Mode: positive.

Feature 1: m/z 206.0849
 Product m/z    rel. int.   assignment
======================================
     90.0551           30 C3H8NO2+ loss of C5H8OS
    112.0759           99 C6H10NO+ loss of C2H6O2S
    133.0320           70 C5H9O2S+ loss of C3H7NO
    160.0793          100 C7H14NOS+ loss of CH2O2
    160.0971           17 C7H14NO3+ loss of CH2S
    160.1334           30
    162.0952           35 C7H16NOS+ loss of CO2
    170.0815           20 C8H12NO3+ loss of H4S
    188.0920           33
    206.0849           27 C8H16NO3S+ (precursor)
Ion C8H16NO3S+, likely [M+H]+ of C8H15NO3S; structure open. Confidence 0.96. RT = 22 s.
Structure candidates for C8H15NO3S [M+H]+, most likely first: 18% N-propanoyl-methionine, CCC(=O)NC(CCSC)C(=O)O; 82% other

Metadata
Species: Mus musculus
Instrument: Q Exactive
This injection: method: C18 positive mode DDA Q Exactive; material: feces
Project: Maternal Infant Mouse Antibiotics
Accession: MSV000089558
